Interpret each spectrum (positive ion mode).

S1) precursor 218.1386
61.040	491
72.081	563 <C4H10N+ loss of C6H10O4>
154.086	507 <C8H12NO2+ loss of C2H8O2>
154.123	999 <C9H16NO+ loss of CH2O2 + H2O>
156.081	641
172.097	420 <C8H14NO3+ loss of C2H6O>
172.133	917 <C9H18NO2+ loss of CH2O2>
176.070	699
177.967	534
200.128	472 <C10H18NO3+ loss of H2O>
Call: Composition C10H20NO4+; not identified further. Likely class: Carboxylic acids and derivatives. Estimated probability 1.00. Retention 67 s.

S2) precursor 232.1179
57.070	904 <C4H9+ loss of C6H9NO5>
61.040	606
84.044	605 <C4H6NO+ loss of C6H12O4>
85.028	620 <C4H5O2+ loss of C6H13NO3>
102.055	368 <C4H8NO2+ loss of C6H10O3>
130.050	999 <C5H8NO3+ loss of C5H10O2>
144.048	234
148.060	990 <C5H10NO4+ loss of C5H8O>
173.081	195 <C8H13O4+ loss of C2H5NO>
214.144	140
Call: Composition C10H18NO5+; not identified further. Likely class: Carboxylic acids and derivatives. Estimated probability 1.00. Retention 69 s.

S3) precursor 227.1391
86.096	120 <C5H12N+ loss of C6H7NO3>
100.076	114 <C5H10NO+ loss of C6H9NO2>
100.112	153 <C6H14N+ loss of C5H5NO3>
114.066	119
125.071	926 <C6H9N2O+ loss of C5H10O2>
151.039	157
153.066	201 <C7H9N2O2+ loss of C4H10O>
209.129	999 <C11H17N2O2+ loss of H2O>
210.076	510
227.138	182 <C11H19N2O3+ (precursor)>
Call: Likely formula C11H18N2O3 ([M+H]+, ion C11H19N2O3+). Estimated probability 0.91. Retention 69 s.
Possible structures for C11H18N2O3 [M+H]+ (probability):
- cyclo(2-Hydroxy-Pro-Leu), CC(C)CC1NC(=O)C2(O)CCCN2C1=O: 0.07
- Cyclo-(L-Pro-4-OH-Leu), CC(C)(O)CC1NC(=O)C2CCCN2C1=O: 0.06
- something else: 0.87

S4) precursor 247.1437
60.081	494 <C3H10N+ protonated trimethylamine>
85.028	101
86.032	46
87.032	39
118.065	45 <C8H8N+ loss of C6H11NO2>
134.060	47
144.081	76 <C10H10N+ loss of C4H9NO2>
146.060	482 <C9H8NO+ loss of C5H11NO>
188.070	999 <C11H10NO2+ loss of C3H9N>
189.074	45
Call: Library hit: Hypaphorine; C14H18N2O2; [M+H]+; C[N+](C)(C)C(Cc1c[nH]c2ccccc12)C(=O)[O-]. Regioisomers cannot be ruled out by MS2. Retention 70 s.

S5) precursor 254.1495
81.034	119
110.071	999 <C5H8N3+ loss of C7H12O3>
152.974	153
156.077	869 <C6H10N3O2+ loss of C6H10O>
159.019	117
177.030	222
188.070	120
194.996	115
208.145	156 <C11H18N3O+ loss of CH2O2>
254.150	224 <C12H20N3O3+ (precursor)>
Call: Level 3: C12H19N3O3 | [M+H]+ | C(CCCC)C(=O)NC(Cc1c[nH]cn1)C(=O)O or isomer. Retention 70 s.

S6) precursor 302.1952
60.081	136 <C3H10N+>
81.070	172 <C6H9+>
85.028	999 <C4H5O2+>
95.085	140 <C7H11+>
123.080	124 <C8H11O+ loss of C7H17NO4>
130.050	61 <C5H8NO3+ loss of C10H20O2>
137.060	57 <C8H9O2+ loss of C7H19NO3>
141.091	51 <C8H13O2+ loss of C7H15NO3>
225.112	119 <C12H17O4+ loss of C3H11NO>
302.195	650 <C15H28NO5+ (precursor)>
Call: Fragments are those of a acylcarnitine. Mass fits CAR 8:1;O, C15H27NO5, as [M+H]+. Only the carbons, unsaturation and extra oxygens of the chain are known. Retention 71 s.

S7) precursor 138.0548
67.054	175 <C5H7+ loss of C2HNO2>
81.070	181
82.065	238 <C5H8N+ loss of C2O2>
83.049	224 <C5H7O+ loss of C2HNO>
95.049	188 <C6H7O+ loss of HNCO>
109.065	164
110.060	522 <C6H8NO+ loss of CO>
120.044	156 <C7H6NO+ loss of H2O>
121.040	275
138.055	999 <C7H8NO2+ (precursor)>
Call: Composition C7H8NO2+; not identified further. Estimated probability 0.98. Retention 71 s.

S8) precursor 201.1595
86.096	658 <C5H12N+ loss of C5H9NO2>
128.107	722 <C7H14NO+ loss of C3H7NO>
132.969	664
142.123	254 <C8H16NO+ loss of C2H5NO>
145.133	999 <C7H17N2O+ loss of C3H4O>
150.980	326
159.149	269 <C8H19N2O+ loss of C2H2O>
160.964	201
178.975	241
201.160	259 <C10H21N2O2+ (precursor)>
Call: Likely formula C10H20N2O2 ([M+H]+, ion C10H21N2O2+). Likely class: Carboxylic acids and derivatives. Estimated probability 0.92. Retention 72 s.

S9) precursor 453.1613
70.029	344 <C3H4NO+>
120.081	999 <C8H10N+>
127.050	525 <C5H7N2O2+>
145.061	462 <C5H9N2O3+>
166.086	703 <C9H12NO2+>
173.056	794 <C6H9N2O4+>
235.107	182 <C12H15N2O3+>
246.075	170
281.113	299 <C13H17N2O5+ loss of C6H8N2O4>
288.082	656 <C10H14N3O7+ loss of C9H11NO2>
Call: Likely formula C19H24N4O9 ([M+H]+, ion C19H25N4O9+). Estimated probability 0.97. Retention 73 s.
Possible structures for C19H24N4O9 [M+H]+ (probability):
- NC(CC(=O)O)C(=O)NCC(=O)NC(CC(=O)O)C(=O)NC(Cc1ccccc1)C(=O)O (in silico): 0.13
- NC(CC(=O)O)C(=O)NCC(=O)NC(CC(=O)NC(Cc1ccccc1)C(=O)O)C(=O)O (in silico): 0.03
- something else: 0.84

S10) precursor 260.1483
61.040	401
84.045	323 <C4H6NO+ loss of C8H16O4>
86.096	404 <C5H12N+ loss of C7H10O5>
102.055	190 <C4H8NO2+ loss of C8H14O3>
112.076	313 <C6H10NO+ loss of C6H12O4>
118.065	141 <C8H8N+ loss of C4H14O5>
130.050	999 <C5H8NO3+ loss of C7H14O2>
132.102	270 <C6H14NO2+ loss of C6H8O3>
210.044	188
215.139	145
Call: Likely formula C12H21NO5 ([M+H]+, ion C12H22NO5+). Likely class: Carboxylic acids and derivatives. Estimated probability 0.97. Retention 77 s.

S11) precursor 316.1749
60.081	165 <C3H10N+>
81.070	108 <C6H9+>
85.028	999 <C4H5O2+>
109.065	192 <C7H9O+>
137.060	351 <C8H9O2+ loss of C7H17NO4>
155.070	372 <C8H11O3+ loss of C7H15NO3>
173.081	112 <C8H13O4+ loss of C7H13NO2>
239.091	98 <C12H15O5+ loss of C3H11NO>
257.102	84 <C12H17O6+ loss of C3H9N>
316.175	785 <C15H26NO6+ (precursor)>
Call: Fragments are those of a acylcarnitine. Mass fits CAR 8:2;O2, C15H25NO6, as [M+H]+. Only the carbons, unsaturation and extra oxygens of the chain are known. Retention 78 s.

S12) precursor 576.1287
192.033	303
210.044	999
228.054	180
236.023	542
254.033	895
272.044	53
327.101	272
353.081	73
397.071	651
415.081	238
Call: Unassigned. Retention 79 s.

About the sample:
Organism or sample type: Homo sapiens
Instrument: Q Exactive
Sample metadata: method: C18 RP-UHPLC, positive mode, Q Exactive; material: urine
Project: IIN - Seed Urine Data
Repository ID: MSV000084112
